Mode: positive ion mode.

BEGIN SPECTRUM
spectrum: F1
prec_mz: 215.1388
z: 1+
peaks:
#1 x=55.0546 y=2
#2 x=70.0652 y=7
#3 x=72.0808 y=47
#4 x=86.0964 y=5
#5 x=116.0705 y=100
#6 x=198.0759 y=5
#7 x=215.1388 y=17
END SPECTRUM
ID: Marker ions: 72.0808 valine immonium. [M+H]+, C10H18N2O3, CC(C)C(N)C(=O)N1CCCC1C(=O)O, Valylproline [level 2]. (Organic acids and derivatives / Carboxylic acids and derivatives). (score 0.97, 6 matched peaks). Eluted at 444 s.

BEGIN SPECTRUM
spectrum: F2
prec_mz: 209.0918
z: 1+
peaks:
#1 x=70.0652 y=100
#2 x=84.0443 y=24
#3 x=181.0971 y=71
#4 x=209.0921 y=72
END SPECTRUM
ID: Main product ions: 181.0971 C9H13N2O2+, 84.0443 C4H6NO+, 70.0652 C4H8N+. Composition C10H13N2O3+; not identified further. Class: Carboxylic acids and derivatives. (p = 1.00). Eluted at 457 s.
Ranked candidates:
  1,7-diazatricyclo[7.3.0.03,7]dodecane-2,6,8-trione, O=C1C2CCC(=O)N2C(=O)C2CCCN12 as [M+H]+ (21%)
  Cyclo(Pro-Glu), O=C(O)CCC1NC(=O)C2CCCN2C1=O as [M+H-H2O]+ (10%)
  PyroGlu-Pro, O=C1CCC(C(=O)N2CCCC2C(=O)O)N1 as [M+H-H2O]+ (6%)
  something else (63%)

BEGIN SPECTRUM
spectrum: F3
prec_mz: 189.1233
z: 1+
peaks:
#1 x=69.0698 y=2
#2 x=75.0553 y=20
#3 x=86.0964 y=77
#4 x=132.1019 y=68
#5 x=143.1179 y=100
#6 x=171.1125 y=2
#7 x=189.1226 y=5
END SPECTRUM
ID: Assigned ions: 143.1179 C7H15N2O+, 86.0964 C5H12N+. Ion C8H17N2O3+, likely [M+H]+ of C8H16N2O3; structure open. Class: Carboxylic acids and derivatives. (p = 0.97). Eluted at 453 s.
Ranked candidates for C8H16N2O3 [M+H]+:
  Gly-Ile, CCC(C)C(NC(=O)CN)C(=O)O (15%)
  Gly-Leu, CC(C)CC(NC(=O)CN)C(=O)O (12%)
  something else (73%)

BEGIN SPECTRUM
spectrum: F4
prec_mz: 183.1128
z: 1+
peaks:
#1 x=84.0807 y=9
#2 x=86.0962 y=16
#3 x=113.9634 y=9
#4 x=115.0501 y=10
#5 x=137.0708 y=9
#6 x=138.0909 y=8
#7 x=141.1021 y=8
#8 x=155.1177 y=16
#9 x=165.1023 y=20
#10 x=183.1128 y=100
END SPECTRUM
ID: Assigned ions: 165.1023 C9H13N2O+, 155.1177 C8H15N2O+, 115.0501 C4H7N2O2+, 86.0962 C5H12N+. Ion formula probably C9H15N2O2+. (p = 0.90). Eluted at 447 s.

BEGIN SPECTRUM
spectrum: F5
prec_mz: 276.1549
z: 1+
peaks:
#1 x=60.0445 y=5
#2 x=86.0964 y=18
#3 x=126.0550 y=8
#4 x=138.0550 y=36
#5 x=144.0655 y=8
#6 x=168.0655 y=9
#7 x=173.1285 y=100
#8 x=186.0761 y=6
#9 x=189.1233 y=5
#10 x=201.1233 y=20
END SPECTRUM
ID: Peaks explained: 201.1233 C9H17N2O3+, 173.1285 C8H17N2O2+, 168.0655 C8H10NO3+, 144.0655 C6H10NO3+, 138.0550 C7H8NO2+, 86.0964 C5H12N+. Ion C11H22N3O5+, likely [M+H]+ of C11H21N3O5; structure open. (p = 0.96). Eluted at 444 s.

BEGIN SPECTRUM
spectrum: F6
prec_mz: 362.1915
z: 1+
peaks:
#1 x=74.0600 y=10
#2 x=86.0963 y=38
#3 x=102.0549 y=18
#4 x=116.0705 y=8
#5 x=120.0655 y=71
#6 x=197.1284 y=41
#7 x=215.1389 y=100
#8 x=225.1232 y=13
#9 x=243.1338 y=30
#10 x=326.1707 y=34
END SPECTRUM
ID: Assigned ions: 215.1389 C10H19N2O3+, 197.1284 C10H17N2O2+, 120.0655 C4H10NO3+. Ion C15H28N3O7+, likely [M+H]+ of C15H27N3O7; structure open. Class: Polypeptides. (p = 0.96). Eluted at 454 s.
Ranked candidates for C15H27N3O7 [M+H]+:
  Ile-Glu-Thr, CCC(C)C(N)C(=O)NC(CCC(=O)O)C(=O)NC(C(=O)O)C(C)O (25%)
  Leu-Glu-Thr, CC(C)CC(N)C(=O)NC(CCC(=O)O)C(=O)NC(C(=O)O)C(C)O (5%)
  something else (70%)

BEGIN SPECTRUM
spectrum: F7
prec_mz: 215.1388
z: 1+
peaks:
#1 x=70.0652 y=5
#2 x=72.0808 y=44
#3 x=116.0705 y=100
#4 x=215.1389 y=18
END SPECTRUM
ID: Neutral formula C10H18N2O3 ([M+H]+); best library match Valylproline, SMILES CC(C)C(N)C(=O)N1CCCC1C(=O)O. Compound class: Carboxylic acids and derivatives. Eluted at 437 s.

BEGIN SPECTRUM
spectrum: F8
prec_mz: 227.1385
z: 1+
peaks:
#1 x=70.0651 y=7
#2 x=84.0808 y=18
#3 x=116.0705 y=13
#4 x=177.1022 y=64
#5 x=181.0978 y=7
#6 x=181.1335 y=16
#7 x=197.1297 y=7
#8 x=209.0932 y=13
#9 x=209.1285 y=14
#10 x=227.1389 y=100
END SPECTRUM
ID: Assigned ions: 209.1285 C11H17N2O2+, 181.1335 C10H17N2O+, 177.1022 C10H13N2O+, 84.0808 C5H10N+. Ion C11H19N2O3+, likely [M+H]+ of C11H18N2O3; structure open. (p = 0.73). Eluted at 450 s.

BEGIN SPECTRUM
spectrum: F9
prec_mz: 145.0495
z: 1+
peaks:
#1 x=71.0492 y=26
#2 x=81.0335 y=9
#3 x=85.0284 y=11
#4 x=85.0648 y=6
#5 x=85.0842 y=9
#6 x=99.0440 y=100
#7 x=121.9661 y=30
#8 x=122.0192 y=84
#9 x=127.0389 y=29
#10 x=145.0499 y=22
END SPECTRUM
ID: Peaks explained: 127.0389 C6H7O3+, 99.0440 C5H7O2+, 71.0492 C4H7O+. Composition C6H9O4+; not identified further. (p = 1.00). Eluted at 450 s.

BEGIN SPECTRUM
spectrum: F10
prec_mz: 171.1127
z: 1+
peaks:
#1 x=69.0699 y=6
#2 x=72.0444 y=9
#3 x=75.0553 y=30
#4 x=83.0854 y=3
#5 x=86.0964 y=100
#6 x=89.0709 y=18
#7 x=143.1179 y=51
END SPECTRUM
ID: Main product ions: 143.1179 C7H15N2O+, 86.0964 C5H12N+, 75.0553 C2H7N2O+. Composition C8H15N2O2+; not identified further. Class: Carboxylic acids and derivatives. (p = 1.00). Eluted at 454 s.

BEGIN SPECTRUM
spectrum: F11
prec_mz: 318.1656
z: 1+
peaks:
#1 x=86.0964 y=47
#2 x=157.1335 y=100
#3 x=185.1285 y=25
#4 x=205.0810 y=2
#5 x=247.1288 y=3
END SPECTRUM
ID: Ion C13H24N3O6+, likely [M+H]+ of C13H23N3O6; structure open. (p = 1.00). Eluted at 432 s.

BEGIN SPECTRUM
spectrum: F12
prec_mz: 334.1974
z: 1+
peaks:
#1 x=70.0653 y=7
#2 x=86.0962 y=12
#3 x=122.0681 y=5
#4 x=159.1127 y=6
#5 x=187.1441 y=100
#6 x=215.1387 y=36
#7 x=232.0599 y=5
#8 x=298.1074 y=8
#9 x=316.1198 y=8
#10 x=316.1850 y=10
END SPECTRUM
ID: Main product ions: 215.1387 C10H19N2O3+, 187.1441 C9H19N2O2+, 159.1127 C7H15N2O2+, 86.0962 C5H12N+, 70.0653 C4H8N+. Ion C14H28N3O6+, likely [M+H]+ of C14H27N3O6; structure open. Class: Polypeptides. (p = 0.95). Eluted at 454 s.
Ranked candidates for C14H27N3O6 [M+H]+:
  Thr-Leu-Thr, CC(C)CC(NC(=O)C(N)C(C)O)C(=O)NC(C(=O)O)C(C)O (19%)
  Thr-Ile-Thr, CCC(C)C(NC(=O)C(N)C(C)O)C(=O)NC(C(=O)O)C(C)O (11%)
  something else (70%)

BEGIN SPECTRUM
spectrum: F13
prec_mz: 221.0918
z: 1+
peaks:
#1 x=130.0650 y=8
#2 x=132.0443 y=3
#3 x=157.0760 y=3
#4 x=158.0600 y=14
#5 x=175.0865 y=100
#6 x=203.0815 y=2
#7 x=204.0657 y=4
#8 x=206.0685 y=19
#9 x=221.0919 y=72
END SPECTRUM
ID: Peaks explained: 175.0865 C10H11N2O+, 158.0600 C10H8NO+, 130.0650 C9H8N+. Composition C11H13N2O3+; not identified further. Class: Indoles and derivatives. (p = 1.00). Eluted at 449 s.

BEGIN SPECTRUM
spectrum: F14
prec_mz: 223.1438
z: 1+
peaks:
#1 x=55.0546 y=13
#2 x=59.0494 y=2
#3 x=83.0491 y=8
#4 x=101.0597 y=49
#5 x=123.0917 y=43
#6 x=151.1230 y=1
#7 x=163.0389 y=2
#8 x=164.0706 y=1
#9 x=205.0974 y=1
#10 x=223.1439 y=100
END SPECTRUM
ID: Assigned ions: 123.0917 C7H11N2+, 101.0597 C5H9O2+, 83.0491 C5H7O+, 55.0546 C4H7+. Ion formula probably C12H19N2O2+. (p = 0.84). Eluted at 445 s.

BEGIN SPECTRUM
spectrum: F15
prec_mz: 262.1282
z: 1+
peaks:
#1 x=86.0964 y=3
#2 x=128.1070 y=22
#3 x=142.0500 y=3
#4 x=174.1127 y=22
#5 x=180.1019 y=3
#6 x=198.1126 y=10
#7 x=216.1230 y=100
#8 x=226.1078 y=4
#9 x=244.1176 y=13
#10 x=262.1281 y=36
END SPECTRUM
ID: Fragments: 244.1176 C11H18NO5+, 216.1230 C10H18NO4+, 198.1126 C10H16NO3+, 174.1127 C8H16NO3+, 128.1070 C7H14NO+. Ion C11H20NO6+, likely [M+H]+ of C11H19NO6; structure open. Class: Carboxylic acids and derivatives. (p = 0.98). Eluted at 439 s.

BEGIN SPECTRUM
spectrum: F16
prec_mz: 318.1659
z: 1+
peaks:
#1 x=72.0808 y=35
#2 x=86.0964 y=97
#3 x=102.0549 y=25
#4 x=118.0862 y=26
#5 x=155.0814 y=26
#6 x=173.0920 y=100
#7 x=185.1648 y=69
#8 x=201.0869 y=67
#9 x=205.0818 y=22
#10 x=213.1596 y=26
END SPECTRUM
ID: Main product ions: 173.0920 C7H13N2O3+, 86.0964 C5H12N+. Ion C13H24N3O6+, likely [M+H]+ of C13H23N3O6; structure open. (p = 0.98). Eluted at 439 s.
Ranked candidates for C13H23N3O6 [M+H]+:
  Ala-Glu-Val, CC(N)C(=O)NC(CCC(=O)O)C(=O)NC(C(=O)O)C(C)C (32%)
  something else (68%)

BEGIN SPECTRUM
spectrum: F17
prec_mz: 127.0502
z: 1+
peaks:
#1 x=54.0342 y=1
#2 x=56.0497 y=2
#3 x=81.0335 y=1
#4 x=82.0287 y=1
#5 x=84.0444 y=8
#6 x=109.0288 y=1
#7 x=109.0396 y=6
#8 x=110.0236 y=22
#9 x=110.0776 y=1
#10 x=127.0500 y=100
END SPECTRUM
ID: Main product ions: 110.0236 C5H4NO2+, 109.0396 C5H5N2O+, 84.0444 C4H6NO+, 82.0287 C4H4NO+, 56.0497 C3H6N+, 54.0342 C3H4N+. Putatively Thymine (C5H6N2O2, [M+H]+): Cc1cnc(O)nc1O. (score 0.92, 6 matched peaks). Eluted at 445 s.

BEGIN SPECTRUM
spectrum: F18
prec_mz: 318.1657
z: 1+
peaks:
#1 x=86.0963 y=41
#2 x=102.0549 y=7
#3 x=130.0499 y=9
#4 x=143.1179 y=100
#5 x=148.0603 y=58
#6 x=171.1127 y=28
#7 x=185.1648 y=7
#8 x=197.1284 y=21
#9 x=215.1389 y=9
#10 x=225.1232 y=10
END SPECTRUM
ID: Ion C13H24N3O6+, likely [M+H]+ of C13H23N3O6; structure open. (p = 0.94). Eluted at 452 s.

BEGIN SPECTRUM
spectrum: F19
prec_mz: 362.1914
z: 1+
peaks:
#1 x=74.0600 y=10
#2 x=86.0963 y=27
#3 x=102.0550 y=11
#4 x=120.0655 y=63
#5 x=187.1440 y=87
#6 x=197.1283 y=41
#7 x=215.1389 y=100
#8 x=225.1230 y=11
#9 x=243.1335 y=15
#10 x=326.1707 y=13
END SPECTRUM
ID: Assigned ions: 215.1389 C10H19N2O3+, 187.1440 C9H19N2O2+, 120.0655 C4H10NO3+. Ion C15H28N3O7+, likely [M+H]+ of C15H27N3O7; structure open. Class: Polypeptides. (p = 0.95). Eluted at 442 s.
Ranked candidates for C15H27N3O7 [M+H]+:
  Leu-Thr-Glu, CC(C)CC(N)C(=O)NC(C(=O)NC(CCC(=O)O)C(=O)O)C(C)O (12%)
  Ile-Thr-Glu, CCC(C)C(N)C(=O)NC(C(=O)NC(CCC(=O)O)C(=O)O)C(C)O (9%)
  something else (79%)

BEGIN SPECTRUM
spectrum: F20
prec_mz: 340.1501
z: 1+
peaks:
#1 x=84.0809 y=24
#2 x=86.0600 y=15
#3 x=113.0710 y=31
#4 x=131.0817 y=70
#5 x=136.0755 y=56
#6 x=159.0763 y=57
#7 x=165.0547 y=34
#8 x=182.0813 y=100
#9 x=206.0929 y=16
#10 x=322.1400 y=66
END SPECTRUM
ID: Assigned ions: 182.0813 C9H12NO3+, 131.0817 C5H11N2O2+. Ion C15H22N3O6+, likely [M+H]+ of C15H21N3O6; structure open. (p = 0.99). Eluted at 439 s.
Ranked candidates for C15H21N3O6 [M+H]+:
  Gly-Thr-Tyr, CC(O)C(NC(=O)CN)C(=O)NC(Cc1ccc(O)cc1)C(=O)O (35%)
  Ser-Ala-Tyr, CC(NC(=O)C(N)CO)C(=O)NC(Cc1ccc(O)cc1)C(=O)O (15%)
  Ala-Ser-Tyr, CC(N)C(=O)NC(CO)C(=O)NC(Cc1ccc(O)cc1)C(=O)O (3%)
  something else (47%)

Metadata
Species: Homo sapiens
Method: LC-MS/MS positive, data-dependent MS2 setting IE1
Material: stool
Treatment: omnivore diet
Extract: wet
Study: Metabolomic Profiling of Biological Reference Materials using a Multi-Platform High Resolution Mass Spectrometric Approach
Keywords: Metabolomics, Biofluid
Repository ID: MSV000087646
